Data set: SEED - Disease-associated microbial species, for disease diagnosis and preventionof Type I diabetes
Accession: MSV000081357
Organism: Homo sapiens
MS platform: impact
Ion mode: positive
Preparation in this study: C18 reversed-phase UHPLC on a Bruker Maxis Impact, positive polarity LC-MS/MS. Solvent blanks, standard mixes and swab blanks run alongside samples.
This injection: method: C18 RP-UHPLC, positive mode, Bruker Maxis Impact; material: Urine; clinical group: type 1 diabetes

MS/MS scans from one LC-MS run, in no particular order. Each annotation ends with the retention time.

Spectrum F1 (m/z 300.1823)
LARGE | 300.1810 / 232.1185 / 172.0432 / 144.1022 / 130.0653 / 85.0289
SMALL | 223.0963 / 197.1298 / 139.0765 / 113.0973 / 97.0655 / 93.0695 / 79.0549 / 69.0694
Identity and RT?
CAR 8:2;O, C15H25NO5, [M+H]+; acylcarnitine by its class-specific fragments. It comes off at 2.42 min.
Peak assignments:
- 69.0694 C5H9+
- 79.0549 C6H7+
- 85.0289 C4H5O2+
- 93.0695 C7H9+
- 97.0655 C6H9O+
- 113.0973 C7H13O+
- 130.0653 C9H8N+
- 139.0765 C8H11O2+
- 144.1022 C7H14NO2+
- 223.0963 C12H15O4+
- 232.1185 C10H18NO5+
- 300.1810 C15H26NO5+ (precursor)

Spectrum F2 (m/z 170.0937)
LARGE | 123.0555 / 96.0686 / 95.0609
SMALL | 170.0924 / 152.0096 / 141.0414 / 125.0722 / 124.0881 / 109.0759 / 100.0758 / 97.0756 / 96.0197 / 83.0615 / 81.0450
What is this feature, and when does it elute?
[M+H]+ of C7H11N3O2. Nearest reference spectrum 3-methylhistidine, Cn1cncc1CC(N)C(=O)O; the fit is partial, so an isomer is as likely. The isomer 1-Methyl-L-histidine (Cn1cnc(CC(N)C(=O)O)c1) fits about as well. It comes off at 0.34 min.
Peak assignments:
- 81.0450 C4H5N2+
- 83.0615 C4H7N2+
- 95.0609 C5H7N2+
- 97.0756 C5H9N2+
- 109.0759 C6H9N2+
- 125.0722 C6H9N2O+
- 170.0924 C7H12N3O2+ (precursor)

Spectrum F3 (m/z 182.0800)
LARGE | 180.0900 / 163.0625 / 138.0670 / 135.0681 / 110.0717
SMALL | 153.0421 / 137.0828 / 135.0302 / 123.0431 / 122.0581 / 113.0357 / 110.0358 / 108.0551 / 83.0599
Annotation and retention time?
C7H13NNaO3+; most likely C7H13NO3 as [M+Na]+. No structure assigned. Another ion of the same compound would help confirm this. (p = 0.92). It comes off at 0.56 min.
Peak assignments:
- 110.0358 C6H6O2+•
- 122.0581 C5H9NNaO+
- 123.0431 C5H8NaO2+

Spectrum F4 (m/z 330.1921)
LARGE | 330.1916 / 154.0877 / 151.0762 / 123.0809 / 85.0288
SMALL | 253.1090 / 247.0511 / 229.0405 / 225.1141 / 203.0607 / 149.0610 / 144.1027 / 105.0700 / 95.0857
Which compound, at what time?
acylcarnitine; CAR 9:2;O2; C16H27NO6; [M+H]+. It comes off at 2.69 min.
Peak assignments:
- 85.0288 C4H5O2+
- 95.0857 C7H11+
- 105.0700 C8H9+
- 123.0809 C8H11O+
- 144.1027 C7H14NO2+
- 149.0610 C9H9O2+
- 151.0762 C9H11O2+
- 154.0877 C8H12NO2+
- 225.1141 C12H17O4+
- 253.1090 C13H17O5+
- 330.1916 C16H28NO6+ (precursor)

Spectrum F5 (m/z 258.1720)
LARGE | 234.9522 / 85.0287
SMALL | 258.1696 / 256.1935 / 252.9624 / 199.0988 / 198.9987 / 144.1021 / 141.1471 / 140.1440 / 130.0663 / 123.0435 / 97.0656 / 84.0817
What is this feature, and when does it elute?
acylcarnitine; CAR 6:1; C13H23NO4; [M+H]+. Double-bond position and branching are not determined. It comes off at 2.47 min.
Peak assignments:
- 84.0817 C5H10N+
- 85.0287 C4H5O2+
- 97.0656 C6H9O+
- 123.0435 C7H7O2+
- 130.0663 C9H8N+
- 140.1440 C9H18N+
- 144.1021 C7H14NO2+
- 199.0988 C10H15O4+
- 258.1696 C13H24NO4+ (precursor)

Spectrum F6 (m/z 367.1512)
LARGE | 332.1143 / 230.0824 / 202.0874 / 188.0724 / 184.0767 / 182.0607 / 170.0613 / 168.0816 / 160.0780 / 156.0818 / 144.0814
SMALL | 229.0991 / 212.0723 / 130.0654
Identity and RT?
Level 4: C17H22N2O7 | [M+H]+. It comes off at 0.46 min.
Peak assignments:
- 130.0654 C9H8N+
- 144.0814 C10H10N+
- 156.0818 C11H10N+
- 168.0816 C12H10N+
- 170.0613 C11H8NO+
- 182.0607 C12H8NO+
- 184.0767 C12H10NO+
- 188.0724 C11H10NO2+
- 202.0874 C12H12NO2+
- 229.0991 C13H13N2O2+
- 230.0824 C13H12NO3+
- 332.1143 C17H18NO6+

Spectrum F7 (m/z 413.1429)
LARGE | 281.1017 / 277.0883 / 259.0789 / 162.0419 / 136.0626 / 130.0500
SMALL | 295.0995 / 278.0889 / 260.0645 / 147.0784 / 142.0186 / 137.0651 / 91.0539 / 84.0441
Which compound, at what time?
N6-Threonylcarbamoyladenosine, CC(O)C(NC(=O)Nc1ncnc2c1ncn2C1OC(CO)C(O)C1O)C(=O)O or a close isomer (C15H20N6O8, [M+H]+). (p = 0.92). It comes off at 1.95 min.
Possible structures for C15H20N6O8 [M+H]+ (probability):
- N6-Threonylcarbamoyladenosine, CC(O)C(NC(=O)Nc1ncnc2c1ncn2C1OC(CO)C(O)C1O)C(=O)O (48%)
- CC(O)C(NC(=O)Nc1ncnc2nc[nH]c12)C(=O)OC1OC(CO)C(O)C1O (4%)
- something else (48%)
Peak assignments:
- 84.0441 C4H6NO+
- 91.0539 C7H7+
- 130.0500 C5H8NO3+
- 136.0626 C5H6N5+
- 162.0419 C6H4N5O+
- 259.0789 C7H11N6O5+
- 260.0645 C7H10N5O6+
- 281.1017 C10H13N6O4+
- 295.0995 C7H15N6O7+

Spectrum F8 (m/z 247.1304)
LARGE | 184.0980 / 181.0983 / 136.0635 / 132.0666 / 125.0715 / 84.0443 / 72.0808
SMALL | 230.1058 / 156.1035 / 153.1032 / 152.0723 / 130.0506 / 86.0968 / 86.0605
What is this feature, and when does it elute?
C10H19N2O5+; most likely C10H18N2O5 as [M+H]+. No structure assigned. Likely class: Carboxylic acids and derivatives. (p = 0.98). It comes off at 0.48 min.
Possible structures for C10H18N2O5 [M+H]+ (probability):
- gamma-glutamylvaline, CC(C)C(NC(=O)CCC(N)C(=O)O)C(=O)O (23%)
- 2-amino-5-[[(1S)-1-carboxybutyl]amino]-5-oxopentanoic acid, CCCC(NC(=O)CCC(N)C(=O)O)C(=O)O (4%)
- something else (73%)
Peak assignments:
- 72.0808 C4H10N+
- 84.0443 C4H6NO+
- 86.0605 C4H8NO+
- 86.0968 C5H12N+
- 125.0715 C6H9N2O+
- 130.0506 C5H8NO3+
- 132.0666 C5H10NO3+
- 136.0635 C7H8N2O+•
- 152.0723 C8H10NO2+
- 153.1032 C8H13N2O+
- 156.1035 C8H14NO2+
- 181.0983 C9H13N2O2+
- 184.0980 C9H14NO3+

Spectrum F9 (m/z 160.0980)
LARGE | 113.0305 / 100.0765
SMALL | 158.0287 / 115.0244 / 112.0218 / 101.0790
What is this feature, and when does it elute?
C7H14NO3+; most likely C7H13NO3 as [M+H]+. No structure assigned. (p = 1.00). It comes off at 0.59 min.
Possible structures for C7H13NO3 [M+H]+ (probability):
- C2:0 N-Acyl 5-aminovaleric acid, CC(=O)NCCCCC(=O)O (38%)
- 3-morpholin-4-ylpropanoic acid, O=C(O)CCN1CCOCC1 (4%)
- something else (58%)
Peak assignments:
- 100.0765 C5H10NO+

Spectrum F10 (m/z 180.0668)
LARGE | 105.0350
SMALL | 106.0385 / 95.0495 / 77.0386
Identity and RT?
The ion is C9H10NO3+. (p = 1.00). It comes off at 1.40 min.
Peak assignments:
- 77.0386 C6H5+
- 95.0495 C6H7O+
- 105.0350 C7H5O+

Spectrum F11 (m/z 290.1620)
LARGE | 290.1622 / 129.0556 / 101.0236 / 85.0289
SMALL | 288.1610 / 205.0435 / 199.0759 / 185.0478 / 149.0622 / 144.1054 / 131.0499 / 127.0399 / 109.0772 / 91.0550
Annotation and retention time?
The ion is C13H24NO6+. Likely class: Fatty Acyls. (p = 0.94). It comes off at 0.99 min.
Peak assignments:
- 85.0289 C4H5O2+
- 91.0550 C7H7+
- 101.0236 C4H5O3+
- 127.0399 C6H7O3+
- 129.0556 C6H9O3+
- 131.0499 C9H7O+
- 290.1622 C13H24NO6+ (precursor)

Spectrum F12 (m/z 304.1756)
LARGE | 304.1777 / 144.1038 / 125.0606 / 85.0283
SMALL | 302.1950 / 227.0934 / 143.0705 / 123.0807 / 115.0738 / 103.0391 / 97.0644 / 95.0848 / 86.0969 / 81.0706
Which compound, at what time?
[M+H]+ of CAR 7:1;O2, C14H25NO6 (rule-based lipid annotation). It comes off at 1.03 min.
Peak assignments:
- 81.0706 C6H9+
- 85.0283 C4H5O2+
- 86.0969 C5H12N+
- 97.0644 C6H9O+
- 103.0391 C4H7O3+
- 123.0807 C8H11O+
- 125.0606 C7H9O2+
- 143.0705 C7H11O3+
- 144.1038 C7H14NO2+
- 227.0934 C11H15O5+
- 304.1777 C14H26NO6+ (precursor)

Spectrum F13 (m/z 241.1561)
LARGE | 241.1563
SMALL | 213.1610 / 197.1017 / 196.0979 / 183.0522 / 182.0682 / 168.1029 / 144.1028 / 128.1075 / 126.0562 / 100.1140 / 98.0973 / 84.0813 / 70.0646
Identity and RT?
The ion is C12H21N2O3+. (p = 0.95). It comes off at 0.40 min.
Peak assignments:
- 70.0646 C4H8N+
- 84.0813 C5H10N+
- 98.0973 C6H12N+
- 126.0562 C6H8NO2+
- 128.1075 C7H14NO+
- 144.1028 C7H14NO2+
- 168.1029 C9H14NO2+
- 196.0979 C10H14NO3+
- 213.1610 C11H21N2O2+
- 241.1563 C12H21N2O3+ (precursor)

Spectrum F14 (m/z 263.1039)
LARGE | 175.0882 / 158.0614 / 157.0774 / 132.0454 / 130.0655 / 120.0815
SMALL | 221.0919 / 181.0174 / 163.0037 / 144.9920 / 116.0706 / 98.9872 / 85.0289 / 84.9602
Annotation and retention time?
C13H15N2O4+; most likely C13H14N2O4 as [M+H]+. No structure assigned. (p = 0.99). It comes off at 2.28 min.
Possible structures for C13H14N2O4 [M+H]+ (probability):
- 2-acetamido-3-(2-oxo-1,3-dihydroindol-3-yl)propanoic acid, CC(=O)NC(CC1C(=O)Nc2ccccc21)C(=O)O (30%)
- CC(=O)N1C(C(=O)O)CC2(O)c3ccccc3NC12 (15%)
- something else (55%)
Peak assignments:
- 85.0289 C4H5O2+
- 116.0706 C5H10NO2+
- 120.0815 C8H10N+
- 130.0655 C9H8N+
- 132.0454 C8H6NO+
- 157.0774 C10H9N2+
- 158.0614 C10H8NO+
- 175.0882 C10H11N2O+
- 221.0919 C11H13N2O3+

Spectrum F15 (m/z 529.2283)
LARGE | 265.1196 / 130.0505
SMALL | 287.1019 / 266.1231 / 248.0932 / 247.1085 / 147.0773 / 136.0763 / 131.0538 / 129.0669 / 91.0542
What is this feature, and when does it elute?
The ion is C26H33N4O8+. (p = 1.00). It comes off at 1.74 min.
Peak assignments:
- 91.0542 C7H7+
- 129.0669 C5H9N2O2+
- 130.0505 C5H8NO3+
- 136.0763 C8H10NO+
- 147.0773 C5H11N2O3+
- 247.1085 C13H15N2O3+
- 248.0932 C13H14NO4+
- 265.1196 C13H17N2O4+

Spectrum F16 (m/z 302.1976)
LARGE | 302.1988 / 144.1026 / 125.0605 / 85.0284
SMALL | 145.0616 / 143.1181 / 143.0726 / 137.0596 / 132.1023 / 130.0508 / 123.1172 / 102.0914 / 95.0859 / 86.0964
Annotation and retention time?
Level 3: CAR 8:1;O | C15H27NO5 | [M+H]+. It comes off at 0.86 min.
Peak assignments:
- 85.0284 C4H5O2+
- 86.0964 C5H12N+
- 95.0859 C7H11+
- 102.0914 C5H12NO+
- 123.1172 C9H15+
- 125.0605 C7H9O2+
- 130.0508 C5H8NO3+
- 132.1023 C6H14NO2+
- 137.0596 C8H9O2+
- 143.0726 C10H9N+•
- 144.1026 C7H14NO2+
- 302.1988 C15H28NO5+ (precursor)

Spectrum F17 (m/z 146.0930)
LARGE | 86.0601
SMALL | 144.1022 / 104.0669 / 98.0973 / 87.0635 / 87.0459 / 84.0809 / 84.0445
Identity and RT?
C5H12N3O2+; most likely C5H11N3O2 as [M+H]+. No structure assigned. Likely class: Carboxylic acids and derivatives. (p = 0.98). It comes off at 0.38 min.
Possible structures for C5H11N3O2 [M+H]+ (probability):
- 4-guanidinobutanoic acid, NC(N)=NCCCC(=O)O (36%)
- 4-(hydrazinylmethylideneamino)butanoic acid, NN=CNCCCC(=O)O (7%)
- something else (57%)
Peak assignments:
- 84.0445 C4H6NO+
- 86.0601 C4H8NO+

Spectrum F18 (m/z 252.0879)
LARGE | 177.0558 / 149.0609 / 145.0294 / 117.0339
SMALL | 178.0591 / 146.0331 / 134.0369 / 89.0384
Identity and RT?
The ion is C12H14NO5+. (p = 0.99). It comes off at 2.66 min.
Peak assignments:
- 89.0384 C7H5+
- 117.0339 C8H5O+
- 145.0294 C9H5O2+
- 149.0609 C9H9O2+
- 177.0558 C10H9O3+

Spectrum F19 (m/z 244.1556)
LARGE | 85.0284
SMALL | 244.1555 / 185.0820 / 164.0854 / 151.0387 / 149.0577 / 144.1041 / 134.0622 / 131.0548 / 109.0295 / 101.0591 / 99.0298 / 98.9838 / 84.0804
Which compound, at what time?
Level 3: CAR 5:1 | C12H21NO4 | [M+H]+. Double-bond position and branching are not determined. It comes off at 1.16 min.
Peak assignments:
- 84.0804 C5H10N+
- 85.0284 C4H5O2+
- 101.0591 C5H9O2+
- 109.0295 C6H5O2+
- 185.0820 C9H13O4+
- 244.1555 C12H22NO4+ (precursor)

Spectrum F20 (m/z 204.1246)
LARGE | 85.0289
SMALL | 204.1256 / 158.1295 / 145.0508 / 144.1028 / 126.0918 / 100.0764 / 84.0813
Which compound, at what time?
The ion is C9H18NO4+. (p = 1.00). It comes off at 0.35 min.
Peak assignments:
- 84.0813 C5H10N+
- 85.0289 C4H5O2+
- 100.0764 C5H10NO+
- 126.0918 C7H12NO+
- 144.1028 C7H14NO2+
- 145.0508 C6H9O4+
- 204.1256 C9H18NO4+ (precursor)

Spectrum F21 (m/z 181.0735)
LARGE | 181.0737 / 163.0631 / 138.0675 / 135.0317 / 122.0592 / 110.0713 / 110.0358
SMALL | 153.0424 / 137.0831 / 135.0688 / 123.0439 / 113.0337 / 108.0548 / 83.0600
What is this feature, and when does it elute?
Level 3: C7H8N4O2 | [M+H]+ | Theobromine or isomer | Cn1cnc2c1c(=O)[nH]c(=O)n2C. It comes off at 0.69 min.
Peak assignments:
- 83.0600 C4H7N2+
- 110.0713 C5H8N3+
- 122.0592 C5H6N4+•
- 137.0831 C6H9N4+
- 138.0675 C6H8N3O+
- 163.0631 C7H7N4O+
- 181.0737 C7H9N4O2+ (precursor)

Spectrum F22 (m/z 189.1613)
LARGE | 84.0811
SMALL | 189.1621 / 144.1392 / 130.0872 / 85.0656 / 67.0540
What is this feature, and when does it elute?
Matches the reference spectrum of Nepsilon,nepsilon,nepsilon-trimethyllysine. Formula C9H20N2O2, ion [M+H]+, structure C[N+](C)(C)CCCCC(N)C(=O)[O-]. It comes off at 0.24 min.
Peak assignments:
- 67.0540 C5H7+
- 84.0811 C5H10N+
- 85.0656 C5H9O+
- 130.0872 C6H12NO2+
- 144.1392 C8H18NO+
- 189.1621 C9H21N2O2+ (precursor)

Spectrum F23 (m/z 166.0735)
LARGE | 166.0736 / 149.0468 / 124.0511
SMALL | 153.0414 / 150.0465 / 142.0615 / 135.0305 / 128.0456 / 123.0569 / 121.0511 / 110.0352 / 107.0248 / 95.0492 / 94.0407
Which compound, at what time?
Level 3: C6H7N5O | [M+H]+ | 7-MeG or isomer | n1cn(C)c2c(O)nc(=N)[nH]c12. It comes off at 0.38 min.
Peak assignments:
- 94.0407 C4H4N3+
- 107.0248 C5H3N2O+
- 121.0511 C5H5N4+
- 124.0511 C5H6N3O+
- 149.0468 C6H5N4O+
- 166.0736 C6H8N5O+ (precursor)
